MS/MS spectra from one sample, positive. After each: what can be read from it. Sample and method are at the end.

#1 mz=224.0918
[224.0916, 100] (C11H14NO4+ (precursor))
[124.0392, 53] (C6H6NO2+)
[84.0807, 25] (C5H10N+)
[101.0596, 23] (C5H9O2+)
[206.0807, 12] (C11H12NO3+ (H2O lost))
[151.1231, 12]
[178.0854, 10] (C10H12NO2+ (CH2O2 lost))
[178.1338, 10]
[130.0861, 10]
[55.0547, 9] (C4H7+)
[95.0602, 8]
[96.0441, 7] (C5H6NO+)
[83.0492, 7] (C5H7O+)
[160.0751, 6] (C10H10NO+ (CH2O2 + H2O lost))
[180.0998, 6]
[112.1119, 6]
[206.1005, 4]
[72.0810, 3] (C4H10N+)
[108.0443, 3] (C6H6NO+)
[110.0714, 3]
[207.1112, 2]
[58.0655, 2] (C3H8N+)
Interpretation: C11H14NO4+; most likely C11H14NO4 as [M]+. No structure assigned. tR 0.3 min.
Candidates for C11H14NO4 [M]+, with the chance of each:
- O=C(O)CCCC[n+]1cccc(C(=O)O)c1 (in silico) 13%
- none of these 87%

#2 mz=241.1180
[241.1179, 100] (C11H17N2O4+ (precursor))
[84.0809, 24] (C5H10N+)
[224.0920, 24] (C11H14NO4+ (NH3 lost))
[101.0597, 22] (C5H9O2+)
[222.1117, 17]
[122.0601, 15] (C7H8NO+)
[223.1085, 15] (C11H15N2O3+ (H2O lost))
[110.0711, 15]
[140.0707, 10] (C7H10NO2+)
[223.1441, 8]
[70.0654, 8] (C4H8N+)
[156.0767, 8]
[141.0656, 8] (C6H9N2O2+)
[196.1089, 7]
[224.0559, 6]
[87.0442, 6] (C4H7O2+)
[72.0808, 6] (C4H10N+)
[55.0547, 5] (C4H7+)
[82.0653, 5] (C5H8N+)
[181.0973, 5] (C9H13N2O2+ (C2H4O2 lost))
[184.0918, 5]
[124.0396, 5] (C6H6NO2+)
Interpretation: Ion formula C11H17N2O4+; adduct and structure open. tR 0.5 min.

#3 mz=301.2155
[301.2162, 100] (C20H29O2+ (precursor))
[107.0855, 20] (C8H11+)
[95.0854, 19] (C7H11+)
[81.0698, 10] (C6H9+)
[187.1479, 10] (C14H19+)
[119.0852, 9] (C9H11+)
[265.1941, 8] (C20H25+ (2 H2O lost))
[283.2039, 8]
[241.1949, 8] (C18H25+ (C2H4O2 lost))
[147.1159, 7] (C11H15+)
[131.0856, 7] (C10H11+)
[237.0779, 6]
[149.1317, 6] (C11H17+)
[105.0702, 5] (C8H9+)
[121.1011, 5] (C9H13+)
[88.0756, 5]
[125.0720, 5]
[245.1545, 5]
[110.9468, 4]
[279.1015, 4]
[57.0602, 4]
Interpretation: Ion formula C20H29O2+; adduct and structure open. tR 5.8 min.

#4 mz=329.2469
[329.2471, 100] (C22H33O2+ (precursor))
[255.2104, 95] (C19H27+ (C3H6O2 lost))
[161.1324, 54] (C12H17+)
[147.1167, 36] (C11H15+)
[173.1323, 30] (C13H17+)
[175.1477, 24] (C13H19+)
[159.1170, 22] (C12H15+)
[121.1013, 22] (C9H13+)
[135.1165, 22] (C10H15+)
[107.0854, 20] (C8H11+)
[119.0855, 19] (C9H11+)
[109.1012, 19] (C8H13+)
[145.1008, 19] (C11H13+)
[81.0699, 18] (C6H9+)
[95.0855, 16] (C7H11+)
[93.0698, 16] (C7H9+)
[149.1326, 16] (C11H17+)
[133.1011, 14] (C10H13+)
[105.0700, 13] (C8H9+)
[256.2136, 13]
[311.2369, 13] (C22H31O+ (H2O lost))
[193.1216, 12] (C12H17O2+)
Interpretation: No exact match. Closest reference: Androsterone, CC12CCC3C(CCC4CC(O)CCC43C)C1CCC2=O ([M+H-H2O]+ 273.2213), shifted by +56.0262 (+C3H4O). Ion formula C22H33O2+. The formula is firmer than the structure. tR 4.6 min.

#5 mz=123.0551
[81.0448, 100] (C4H5N2+ (C2H2O lost))
[123.0551, 94] (C6H7N2O+ (precursor))
[95.0602, 55] (C5H7N2+ (CO lost))
[80.0495, 13] (C5H6N+ (HNCO lost))
[95.0493, 12]
[96.0443, 9] (C5H6NO+ (HCN lost))
[99.0552, 4]
[82.0481, 2]
[68.0497, 2]
Interpretation: Ion formula C6H7N2O+; adduct and structure open. tR 0.3 min.

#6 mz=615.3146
[202.0835, 100] (C10H13NNaO2+)
[315.1670, 79]
[148.0732, 28] (C7H11NNaO+)
[327.1668, 27]
[316.1697, 8]
[203.0869, 8]
[311.1354, 7]
[184.0733, 3]
Interpretation: C33H44N4NaO6+; most likely C33H44N4O6 as [M+Na]+. No structure assigned. tR 6.6 min.
Candidates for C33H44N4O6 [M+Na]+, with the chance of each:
- C=CC1=C(C)C(Cc2[nH]c(CC3=C(CCC(=O)O)C(C)C(=CC4NC(=O)C(C)C4CC)N3)c(CCC(=O)O)c2C)NC1=O 14%
- none of these 86%

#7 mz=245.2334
[100.0755, 100] (C5H10NO+)
[129.1384, 85] (C7H17N2+)
[112.1118, 81] (C7H14N+)
[171.1490, 68] (C9H19N2O+ (C3H10N2 lost))
[72.0809, 47] (C4H10N+)
[245.2333, 38] (C12H29N4O+ (precursor))
[158.0809, 38]
[84.0809, 27] (C5H10N+)
[143.0309, 26]
[126.0523, 24]
[70.0655, 22] (C4H8N+)
[229.1547, 20]
[186.9117, 17]
[150.0913, 14]
[134.0187, 12]
[130.0860, 6]
[175.1071, 5]
[229.1329, 5]
[108.9486, 5]
[58.0655, 5] (C3H8N+)
[210.0736, 5]
[204.9219, 4]
Interpretation: C12H28N4O, [M+H]+: N1-acetylspermine or an isomer (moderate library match). CC(O)=NCCCNCCCCNCCCN. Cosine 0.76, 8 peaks. tR 0.2 min.

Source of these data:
Organism or sample type: Rattus norvegicus
MS platform: Q Exactive
Sample metadata: method: C18 reverse phase, positive mode, Q Exactive; setting: site MI; material: cecum; extract: 50% MeOH
Data set: CMI - SEED - Cecum Metabolomics
